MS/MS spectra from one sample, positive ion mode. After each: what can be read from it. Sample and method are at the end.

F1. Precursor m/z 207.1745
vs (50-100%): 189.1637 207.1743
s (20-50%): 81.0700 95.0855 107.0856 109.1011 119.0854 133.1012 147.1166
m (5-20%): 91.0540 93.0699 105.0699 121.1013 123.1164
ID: Composition C14H23O+; not identified further. RT 4.3 min.
Assigned peaks: m/z 81.0700 C6H9+; m/z 91.0540 C7H7+; m/z 93.0699 C7H9+; m/z 95.0855 C7H11+; m/z 105.0699 C8H9+; m/z 107.0856 C8H11+; m/z 109.1011 C8H13+; m/z 119.0854 C9H11+; m/z 121.1013 C9H13+; m/z 123.1164 C9H15+; m/z 133.1012 C10H13+; m/z 147.1166 C11H15+; m/z 189.1637 C14H21+; m/z 207.1743 C14H23O+ precursor

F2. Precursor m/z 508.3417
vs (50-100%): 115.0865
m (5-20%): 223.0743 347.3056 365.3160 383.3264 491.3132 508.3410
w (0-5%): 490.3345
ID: C24H50N3O6S+; most likely C24H49N3O6S as [M+H]+. No structure assigned. RT 4.4 min.
Assigned peaks: m/z 115.0865 C5H11N2O+; m/z 347.3056 C22H39N2O+; m/z 365.3160 C22H41N2O2+; m/z 383.3264 C22H43N2O3+; m/z 491.3132 C24H47N2O6S+; m/z 508.3410 C24H50N3O6S+ precursor

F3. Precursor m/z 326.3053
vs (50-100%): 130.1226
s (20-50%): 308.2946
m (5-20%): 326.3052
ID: Composition C20H40NO2+; not identified further. RT 4.5 min.
Assigned peaks: m/z 130.1226 C7H16NO+; m/z 308.2946 C20H38NO+; m/z 326.3052 C20H40NO2+ precursor

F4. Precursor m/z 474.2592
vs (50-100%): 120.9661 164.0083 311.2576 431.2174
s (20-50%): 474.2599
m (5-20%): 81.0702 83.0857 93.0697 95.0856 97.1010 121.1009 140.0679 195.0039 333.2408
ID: C21H42NNaO7P+; most likely C21H42NO7P as [M+Na]+. No structure assigned. Class: Glycerophospholipids. RT 4.5 min.
Assigned peaks: m/z 81.0702 C6H9+; m/z 83.0857 C6H11+; m/z 93.0697 C7H9+; m/z 95.0856 C7H11+; m/z 97.1010 C7H13+; m/z 121.1009 C9H13+; m/z 140.0679 C5H11NNaO2+; m/z 164.0083 C2H8NNaO4P+; m/z 311.2576 C19H35O3+; m/z 333.2408 C19H34NaO3+; m/z 431.2174 C19H37NaO7P+; m/z 474.2599 C21H42NNaO7P+ precursor

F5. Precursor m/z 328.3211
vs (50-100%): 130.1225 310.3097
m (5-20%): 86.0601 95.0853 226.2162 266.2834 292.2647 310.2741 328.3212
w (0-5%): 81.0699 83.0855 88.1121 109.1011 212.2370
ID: C20H42NO2+; most likely C20H41NO2 as [M+H]+. No structure assigned. RT 4.7 min.
Assigned peaks: m/z 86.0601 C4H8NO+; m/z 95.0853 C7H11+; m/z 109.1011 C8H13+; m/z 130.1225 C7H16NO+; m/z 226.2162 C14H28NO+; m/z 266.2834 C18H36N+; m/z 310.3097 C20H40NO+; m/z 328.3212 C20H42NO2+ precursor

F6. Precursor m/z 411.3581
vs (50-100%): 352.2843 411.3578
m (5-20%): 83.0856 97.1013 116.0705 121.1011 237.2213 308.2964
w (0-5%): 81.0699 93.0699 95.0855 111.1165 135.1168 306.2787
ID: Tentative composition C24H47N2O3+. Class: Carboxylic acids and derivatives. RT 4.8 min.
Assigned peaks: m/z 81.0699 C6H9+; m/z 83.0856 C6H11+; m/z 97.1013 C7H13+; m/z 116.0705 C5H10NO2+; m/z 121.1011 C9H13+; m/z 135.1168 C10H15+; m/z 237.2213 C16H29O+; m/z 306.2787 C20H36NO+; m/z 352.2843 C21H38NO3+; m/z 411.3578 C24H47N2O3+ precursor

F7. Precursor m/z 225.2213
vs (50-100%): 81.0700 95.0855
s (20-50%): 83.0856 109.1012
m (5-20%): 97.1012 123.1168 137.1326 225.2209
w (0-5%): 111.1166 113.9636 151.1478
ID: Composition C15H29O+; not identified further. RT 4.8 min.
Assigned peaks: m/z 81.0700 C6H9+; m/z 83.0856 C6H11+; m/z 95.0855 C7H11+; m/z 97.1012 C7H13+; m/z 109.1012 C8H13+; m/z 111.1166 C8H15+; m/z 123.1168 C9H15+; m/z 137.1326 C10H17+; m/z 151.1478 C11H19+; m/z 225.2209 C15H29O+ precursor

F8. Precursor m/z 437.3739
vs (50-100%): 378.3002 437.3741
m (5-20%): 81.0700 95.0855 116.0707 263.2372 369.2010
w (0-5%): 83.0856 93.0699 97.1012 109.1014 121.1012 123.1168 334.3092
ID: Composition C26H49N2O3+; not identified further. RT 4.9 min.
Assigned peaks: m/z 81.0700 C6H9+; m/z 83.0856 C6H11+; m/z 93.0699 C7H9+; m/z 95.0855 C7H11+; m/z 97.1012 C7H13+; m/z 109.1014 C8H13+; m/z 116.0707 C5H10NO2+; m/z 121.1012 C9H13+; m/z 123.1168 C9H15+; m/z 263.2372 C18H31O+; m/z 334.3092 C22H40NO+; m/z 378.3002 C23H40NO3+; m/z 437.3741 C26H49N2O3+ precursor

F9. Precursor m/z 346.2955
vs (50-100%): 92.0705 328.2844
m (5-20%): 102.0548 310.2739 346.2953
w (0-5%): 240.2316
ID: C19H40NO4+; most likely C19H39NO4 as [M+H]+. No structure assigned. RT 5.0 min.
Possible structures for C19H39NO4 [M+H]+ (probability): CCCCCCCCCCCCCCC(O)C(=O)NC(CO)CO (in silico): 14%; other: 86%
Assigned peaks: m/z 92.0705 C3H10NO2+; m/z 102.0548 C4H8NO2+; m/z 310.2739 C19H36NO2+; m/z 328.2844 C19H38NO3+; m/z 346.2953 C19H40NO4+ precursor

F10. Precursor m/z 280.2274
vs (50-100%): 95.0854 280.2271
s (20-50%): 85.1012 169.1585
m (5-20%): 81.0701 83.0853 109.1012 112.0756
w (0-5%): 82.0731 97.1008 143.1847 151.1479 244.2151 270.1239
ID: Composition C17H30NO2+; not identified further. RT 5.0 min.
Assigned peaks: m/z 81.0701 C6H9+; m/z 83.0853 C6H11+; m/z 85.1012 C6H13+; m/z 95.0854 C7H11+; m/z 97.1008 C7H13+; m/z 109.1012 C8H13+; m/z 112.0756 C6H10NO+; m/z 151.1479 C11H19+; m/z 169.1585 C11H21O+; m/z 280.2271 C17H30NO2+ precursor

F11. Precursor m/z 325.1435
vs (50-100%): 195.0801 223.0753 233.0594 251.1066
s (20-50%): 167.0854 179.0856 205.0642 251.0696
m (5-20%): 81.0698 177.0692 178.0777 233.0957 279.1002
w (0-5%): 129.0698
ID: Composition C20H21O4+; not identified further. RT 5.1 min.
Assigned peaks: m/z 81.0698 C6H9+; m/z 129.0698 C10H9+; m/z 167.0854 C13H11+; m/z 177.0692 C14H9+; m/z 178.0777 C14H10+•; m/z 179.0856 C14H11+; m/z 195.0801 C14H11O+; m/z 205.0642 C15H9O+; m/z 223.0753 C15H11O2+; m/z 233.0957 C17H13O+; m/z 251.0696 C16H11O3+; m/z 251.1066 C17H15O2+

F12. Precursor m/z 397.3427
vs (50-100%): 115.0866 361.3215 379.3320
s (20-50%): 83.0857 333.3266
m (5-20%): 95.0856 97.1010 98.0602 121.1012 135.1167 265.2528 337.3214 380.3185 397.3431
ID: C23H45N2O3+; most likely C23H44N2O3 as [M+H]+. No structure assigned. Class: Carboxylic acids and derivatives. RT 5.1 min.
Assigned peaks: m/z 83.0857 C6H11+; m/z 95.0856 C7H11+; m/z 97.1010 C7H13+; m/z 98.0602 C5H8NO+; m/z 115.0866 C5H11N2O+; m/z 121.1012 C9H13+; m/z 135.1167 C10H15+; m/z 265.2528 C18H33O+; m/z 333.3266 C22H41N2+; m/z 337.3214 C21H41N2O+; m/z 361.3215 C23H41N2O+; m/z 379.3320 C23H43N2O2+; m/z 397.3431 C23H45N2O3+ precursor

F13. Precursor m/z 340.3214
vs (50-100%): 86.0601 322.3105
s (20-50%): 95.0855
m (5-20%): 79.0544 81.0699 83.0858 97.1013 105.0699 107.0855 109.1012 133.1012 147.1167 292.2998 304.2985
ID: C21H42NO2+; most likely C21H41NO2 as [M+H]+. No structure assigned. RT 5.1 min.
Assigned peaks: m/z 79.0544 C6H7+; m/z 81.0699 C6H9+; m/z 83.0858 C6H11+; m/z 86.0601 C4H8NO+; m/z 95.0855 C7H11+; m/z 97.1013 C7H13+; m/z 105.0699 C8H9+; m/z 107.0855 C8H11+; m/z 109.1012 C8H13+; m/z 133.1012 C10H13+; m/z 147.1167 C11H15+; m/z 292.2998 C20H38N+; m/z 304.2985 C21H38N+; m/z 322.3105 C21H40NO+

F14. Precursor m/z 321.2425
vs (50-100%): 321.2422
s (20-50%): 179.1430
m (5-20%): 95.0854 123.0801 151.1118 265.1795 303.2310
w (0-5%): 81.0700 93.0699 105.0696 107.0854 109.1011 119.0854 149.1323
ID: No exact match. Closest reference: FA 18:3;O ([M+H-H2O]+ 277.2162), shifted by +44.0262 (+C2H4O). That gives C20H33O3+. The formula is firmer than the structure. RT 5.1 min.
Assigned peaks: m/z 81.0700 C6H9+; m/z 93.0699 C7H9+; m/z 95.0854 C7H11+; m/z 105.0696 C8H9+; m/z 107.0854 C8H11+; m/z 109.1011 C8H13+; m/z 119.0854 C9H11+; m/z 123.0801 C8H11O+; m/z 149.1323 C11H17+; m/z 151.1118 C10H15O+; m/z 179.1430 C12H19O+; m/z 265.1795 C16H25O3+; m/z 303.2310 C20H31O2+; m/z 321.2422 C20H33O3+ precursor

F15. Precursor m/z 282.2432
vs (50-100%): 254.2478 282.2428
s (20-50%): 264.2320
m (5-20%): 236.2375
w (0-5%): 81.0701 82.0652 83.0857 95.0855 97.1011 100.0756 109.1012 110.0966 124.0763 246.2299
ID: Composition C17H32NO2+; not identified further. RT 5.2 min.
Assigned peaks: m/z 81.0701 C6H9+; m/z 82.0652 C5H8N+; m/z 83.0857 C6H11+; m/z 95.0855 C7H11+; m/z 97.1011 C7H13+; m/z 100.0756 C5H10NO+; m/z 109.1012 C8H13+; m/z 110.0966 C7H12N+; m/z 124.0763 C7H10NO+; m/z 236.2375 C16H30N+; m/z 254.2478 C16H32NO+; m/z 264.2320 C17H30NO+; m/z 282.2428 C17H32NO2+ precursor

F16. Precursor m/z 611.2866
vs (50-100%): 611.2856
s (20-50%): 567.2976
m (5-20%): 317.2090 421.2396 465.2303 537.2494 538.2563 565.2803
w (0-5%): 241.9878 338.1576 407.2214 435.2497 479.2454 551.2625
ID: C35H39N4O6+; most likely C35H38N4O6 as [M+H]+. No structure assigned. Class: Tetrapyrroles and derivatives. RT 5.2 min.
Possible structures for C35H38N4O6 [M+H]+ (probability): CCC1=C(C)C2=NC1=CC1=NC(=C(CC(=O)OC)C3=NC(=CC4=NC(=C2)C(CC)=C4C)C(C)C3CCC(=O)O)C(C(=O)O)=C1C (in silico): 6%; CCC1c2cc3[nH]c4c(c3C)C(=O)C(C(=O)O)c4c3nc(cc4[nH]c(cc(n2)C1C)c(C(C)=O)c4C)C(C)C3CCC(=O)OC: 6%; other: 88%
Assigned peaks: m/z 317.2090 C18H27N3O2+•; m/z 338.1576 C15H22N4O5+•; m/z 421.2396 C28H29N4+; m/z 537.2494 C32H33N4O4+; m/z 565.2803 C34H37N4O4+; m/z 567.2976 C34H39N4O4+; m/z 611.2856 C35H39N4O6+ precursor

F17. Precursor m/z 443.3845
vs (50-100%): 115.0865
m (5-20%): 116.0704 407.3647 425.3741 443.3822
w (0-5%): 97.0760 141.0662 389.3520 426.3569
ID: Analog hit: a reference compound | CCCCCCCCCCCCCCCCCC(=O)NC(CCCN)C(=O)O | [M+H]+ | delta +44.0262 | +C2H4O. Formula C25H50N2O4, [M+H]+. The link is tentative. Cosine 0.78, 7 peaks. RT 5.2 min.
Assigned peaks: m/z 97.0760 C5H9N2+; m/z 115.0865 C5H11N2O+; m/z 116.0704 C5H10NO2+; m/z 407.3647 C25H47N2O2+; m/z 425.3741 C25H49N2O3+; m/z 426.3569 C25H48NO4+; m/z 443.3822 C25H51N2O4+ precursor

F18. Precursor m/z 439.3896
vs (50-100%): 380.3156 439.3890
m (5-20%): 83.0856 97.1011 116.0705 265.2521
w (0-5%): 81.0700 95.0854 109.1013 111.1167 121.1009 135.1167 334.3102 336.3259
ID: Composition C26H51N2O3+; not identified further. RT 5.3 min.
Assigned peaks: m/z 81.0700 C6H9+; m/z 83.0856 C6H11+; m/z 95.0854 C7H11+; m/z 97.1011 C7H13+; m/z 109.1013 C8H13+; m/z 111.1167 C8H15+; m/z 116.0705 C5H10NO2+; m/z 121.1009 C9H13+; m/z 135.1167 C10H15+; m/z 265.2521 C18H33O+; m/z 334.3102 C22H40NO+; m/z 336.3259 C22H42NO+; m/z 380.3156 C23H42NO3+; m/z 439.3890 C26H51N2O3+ precursor

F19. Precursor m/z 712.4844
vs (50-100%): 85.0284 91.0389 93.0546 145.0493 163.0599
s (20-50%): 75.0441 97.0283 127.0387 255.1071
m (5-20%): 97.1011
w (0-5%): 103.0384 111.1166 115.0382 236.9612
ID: C35H70NO13+; most likely C35H66O13 as [M+NH4]+. No structure assigned. RT 5.5 min.
Assigned peaks: m/z 75.0441 C3H7O2+; m/z 85.0284 C4H5O2+; m/z 91.0389 C3H7O3+; m/z 93.0546 C3H9O3+; m/z 97.0283 C5H5O2+; m/z 97.1011 C7H13+; m/z 103.0384 C4H7O3+; m/z 111.1166 C8H15+; m/z 115.0382 C5H7O3+; m/z 127.0387 C6H7O3+; m/z 145.0493 C6H9O4+; m/z 163.0599 C6H11O5+; m/z 255.1071 C9H19O8+

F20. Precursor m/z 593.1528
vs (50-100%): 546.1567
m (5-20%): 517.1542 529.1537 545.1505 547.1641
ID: Not annotated. RT 5.5 min.

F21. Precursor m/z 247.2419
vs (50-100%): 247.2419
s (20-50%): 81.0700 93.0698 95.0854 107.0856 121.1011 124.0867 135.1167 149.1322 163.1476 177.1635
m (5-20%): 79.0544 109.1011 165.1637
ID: Composition C18H31+; not identified further. RT 5.7 min.
Assigned peaks: m/z 79.0544 C6H7+; m/z 81.0700 C6H9+; m/z 93.0698 C7H9+; m/z 95.0854 C7H11+; m/z 107.0856 C8H11+; m/z 109.1011 C8H13+; m/z 121.1011 C9H13+; m/z 135.1167 C10H15+; m/z 149.1322 C11H17+; m/z 163.1476 C12H19+; m/z 165.1637 C12H21+; m/z 177.1635 C13H21+; m/z 247.2419 C18H31+ precursor

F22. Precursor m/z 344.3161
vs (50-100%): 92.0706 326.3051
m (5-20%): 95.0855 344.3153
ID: C20H42NO3+; most likely C20H41NO3 as [M+H]+. No structure assigned. RT 5.8 min.
Assigned peaks: m/z 92.0706 C3H10NO2+; m/z 95.0855 C7H11+; m/z 326.3051 C20H40NO2+; m/z 344.3153 C20H42NO3+ precursor

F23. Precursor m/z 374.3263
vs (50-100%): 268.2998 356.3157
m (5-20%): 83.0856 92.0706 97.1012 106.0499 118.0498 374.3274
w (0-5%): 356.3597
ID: C21H44NO4+; most likely C21H43NO4 as [M+H]+. No structure assigned. RT 5.9 min.
Assigned peaks: m/z 83.0856 C6H11+; m/z 92.0706 C3H10NO2+; m/z 97.1012 C7H13+; m/z 106.0499 C3H8NO3+; m/z 118.0498 C4H8NO3+; m/z 268.2998 C18H38N+; m/z 356.3157 C21H42NO3+; m/z 374.3274 C21H44NO4+ precursor

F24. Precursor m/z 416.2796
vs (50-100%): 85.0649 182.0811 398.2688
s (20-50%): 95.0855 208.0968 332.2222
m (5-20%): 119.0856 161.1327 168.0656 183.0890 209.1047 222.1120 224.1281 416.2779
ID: Formula C25H37NO4, ion [M+H]+. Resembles Piericidin-A1-CD (CC=C(C)C(O)C(C)C=C(C)C=CCC(C)=CCc1[nH]c(OC)c(OC)c(=O)c1C) but not peak for peak; possibly an isomer. Belongs to Lipids and lipid-like molecules / Prenol lipids. RT 5.9 min.
Assigned peaks: m/z 119.0856 C9H11+; m/z 161.1327 C12H17+; m/z 168.0656 C8H10NO3+; m/z 182.0811 C9H12NO3+; m/z 208.0968 C11H14NO3+; m/z 222.1120 C12H16NO3+; m/z 224.1281 C12H18NO3+; m/z 332.2222 C20H30NO3+; m/z 398.2688 C25H36NO3+; m/z 416.2779 C25H38NO4+ precursor

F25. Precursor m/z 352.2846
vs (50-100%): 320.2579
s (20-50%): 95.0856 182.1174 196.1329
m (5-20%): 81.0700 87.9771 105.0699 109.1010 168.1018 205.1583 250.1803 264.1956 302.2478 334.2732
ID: C21H38NO3+; most likely C21H37NO3 as [M+H]+. No structure assigned. RT 6.0 min.
Assigned peaks: m/z 81.0700 C6H9+; m/z 95.0856 C7H11+; m/z 105.0699 C8H9+; m/z 109.1010 C8H13+; m/z 168.1018 C9H14NO2+; m/z 182.1174 C10H16NO2+; m/z 196.1329 C11H18NO2+; m/z 205.1583 C14H21O+; m/z 250.1803 C15H24NO2+; m/z 264.1956 C16H26NO2+; m/z 302.2478 C20H32NO+; m/z 320.2579 C20H34NO2+; m/z 334.2732 C21H36NO2+

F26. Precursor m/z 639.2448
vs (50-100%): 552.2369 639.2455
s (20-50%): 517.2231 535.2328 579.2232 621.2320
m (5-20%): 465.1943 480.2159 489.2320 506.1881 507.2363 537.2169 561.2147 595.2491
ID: C35H35N4O8+; most likely C35H34N4O8 as [M+H]+. No structure assigned. Class: Tetrapyrroles and derivatives. RT 6.0 min.
Assigned peaks: m/z 465.1943 C33H25N2O+; m/z 480.2159 C31H30NO4+; m/z 506.1881 C34H24N3O2+; m/z 552.2369 C34H34NO6+; m/z 579.2232 C33H31N4O6+; m/z 621.2320 C35H33N4O7+; m/z 639.2455 C35H35N4O8+ precursor

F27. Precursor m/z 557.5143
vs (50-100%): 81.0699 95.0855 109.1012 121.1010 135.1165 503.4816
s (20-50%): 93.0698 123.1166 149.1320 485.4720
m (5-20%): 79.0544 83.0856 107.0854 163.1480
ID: C34H69O5+; most likely C34H68O5 as [M+H]+. No structure assigned. RT 6.0 min.
Possible structures for C34H68O5 [M+H]+ (probability): 2-[2,2,3,3-tetrakis(2-hydroxyethyl)cyclotetracosyl]ethanol, OCCC1CCCCCCCCCCCCCCCCCCCCCC(CCO)(CCO)C1(CCO)CCO: 29%; cyclotetratriacontane-1,1,2,2,3-pentol, OC1CCCCCCCCCCCCCCCCCCCCCCCCCCCCCCCC(O)(O)C1(O)O: 7%; [2,2,3,3-tetrakis(hydroxymethyl)cyclononacosyl]methanol, OCC1CCCCCCCCCCCCCCCCCCCCCCCCCCC(CO)(CO)C1(CO)CO: 6%; other: 58%
Assigned peaks: m/z 79.0544 C6H7+; m/z 81.0699 C6H9+; m/z 83.0856 C6H11+; m/z 93.0698 C7H9+; m/z 95.0855 C7H11+; m/z 107.0854 C8H11+; m/z 109.1012 C8H13+; m/z 121.1010 C9H13+; m/z 123.1166 C9H15+; m/z 135.1165 C10H15+; m/z 149.1320 C11H17+; m/z 163.1480 C12H19+; m/z 485.4720 C34H61O+; m/z 503.4816 C34H63O2+

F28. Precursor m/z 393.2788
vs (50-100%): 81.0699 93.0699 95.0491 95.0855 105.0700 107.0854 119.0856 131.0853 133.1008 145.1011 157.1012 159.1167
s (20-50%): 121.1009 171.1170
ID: C27H37O2+; most likely C27H36O2 as [M+H]+. No structure assigned. Class: Prenol lipids. RT 6.2 min.
Possible structures for C27H36O2 [M+H]+ (probability): 3-hydroxy-10'-apo-alpha-carotenal, CC(C=CC=O)=CC=CC=C(C)C=CC=C(C)C=CC1C(C)=CC(O)CC1(C)C: 37%; other: 63%
Assigned peaks: m/z 81.0699 C6H9+; m/z 93.0699 C7H9+; m/z 95.0491 C6H7O+; m/z 95.0855 C7H11+; m/z 105.0700 C8H9+; m/z 107.0854 C8H11+; m/z 119.0856 C9H11+; m/z 121.1009 C9H13+; m/z 131.0853 C10H11+; m/z 133.1008 C10H13+; m/z 145.1011 C11H13+; m/z 157.1012 C12H13+; m/z 159.1167 C12H15+; m/z 171.1170 C13H15+

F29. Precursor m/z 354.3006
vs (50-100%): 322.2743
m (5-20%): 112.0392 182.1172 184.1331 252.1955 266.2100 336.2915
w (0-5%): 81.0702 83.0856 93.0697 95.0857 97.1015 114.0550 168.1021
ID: C21H40NO3+; most likely C21H39NO3 as [M+H]+. No structure assigned. RT 6.3 min.
Assigned peaks: m/z 81.0702 C6H9+; m/z 83.0856 C6H11+; m/z 93.0697 C7H9+; m/z 95.0857 C7H11+; m/z 97.1015 C7H13+; m/z 112.0392 C5H6NO2+; m/z 182.1172 C10H16NO2+; m/z 184.1331 C10H18NO2+; m/z 252.1955 C15H26NO2+; m/z 322.2743 C20H36NO2+

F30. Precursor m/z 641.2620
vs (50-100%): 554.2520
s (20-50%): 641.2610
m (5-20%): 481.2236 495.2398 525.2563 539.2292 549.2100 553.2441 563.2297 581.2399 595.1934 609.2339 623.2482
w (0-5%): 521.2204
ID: C35H37N4O8+; most likely C35H36N4O8 as [M+H]+. No structure assigned. Class: Tetrapyrroles and derivatives. RT 6.5 min.
Assigned peaks: m/z 495.2398 C30H31N4O3+; m/z 539.2292 C31H31N4O5+; m/z 553.2441 C32H33N4O5+; m/z 563.2297 C33H31N4O5+; m/z 581.2399 C33H33N4O6+; m/z 609.2339 C34H33N4O7+; m/z 623.2482 C35H35N4O7+; m/z 641.2610 C35H37N4O8+ precursor

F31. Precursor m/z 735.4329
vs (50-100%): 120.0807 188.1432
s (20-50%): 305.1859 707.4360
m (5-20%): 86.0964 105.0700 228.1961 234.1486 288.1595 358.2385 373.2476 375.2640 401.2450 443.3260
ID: C41H59N4O8+; most likely C41H58N4O8 as [M+H]+. No structure assigned. Class: Peptidomimetics. RT 6.6 min.
Assigned peaks: m/z 86.0964 C5H12N+; m/z 105.0700 C8H9+; m/z 120.0807 C8H10N+; m/z 188.1432 C13H18N+; m/z 228.1961 C13H26NO2+; m/z 234.1486 C14H20NO2+; m/z 288.1595 C17H22NO3+; m/z 305.1859 C17H25N2O3+; m/z 358.2385 C22H32NO3+; m/z 373.2476 C22H33N2O3+; m/z 375.2640 C22H35N2O3+; m/z 401.2450 C23H33N2O4+; m/z 443.3260 C27H43N2O3+; m/z 707.4360 C40H59N4O7+

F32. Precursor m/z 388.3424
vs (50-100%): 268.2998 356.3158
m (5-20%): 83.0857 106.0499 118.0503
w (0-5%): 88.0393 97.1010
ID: Composition C22H46NO4+; not identified further. RT 6.8 min.
Assigned peaks: m/z 83.0857 C6H11+; m/z 106.0499 C3H8NO3+; m/z 118.0503 C4H8NO3+; m/z 268.2998 C18H38N+; m/z 356.3158 C21H42NO3+

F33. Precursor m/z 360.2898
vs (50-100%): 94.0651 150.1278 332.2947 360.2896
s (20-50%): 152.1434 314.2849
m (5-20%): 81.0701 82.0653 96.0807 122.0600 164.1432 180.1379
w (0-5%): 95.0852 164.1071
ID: Composition C23H38NO2+; not identified further. RT 6.9 min.
Assigned peaks: m/z 81.0701 C6H9+; m/z 82.0653 C5H8N+; m/z 94.0651 C6H8N+; m/z 95.0852 C7H11+; m/z 96.0807 C6H10N+; m/z 122.0600 C7H8NO+; m/z 150.1278 C10H16N+; m/z 152.1434 C10H18N+; m/z 164.1071 C10H14NO+; m/z 164.1432 C11H18N+; m/z 180.1379 C11H18NO+; m/z 314.2849 C22H36N+; m/z 332.2947 C22H38NO+; m/z 360.2896 C23H38NO2+ precursor

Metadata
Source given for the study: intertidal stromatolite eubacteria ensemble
Instrument: Q Exactive
Preparation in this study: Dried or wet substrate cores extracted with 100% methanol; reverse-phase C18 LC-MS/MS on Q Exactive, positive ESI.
Run details: material: stromatolite substrate core; setting: Middle of pool; extract: methanol (100%); core depth: bottom; method: C18 reverse phase, positive ESI, Q Exactive; time: day 2
Project: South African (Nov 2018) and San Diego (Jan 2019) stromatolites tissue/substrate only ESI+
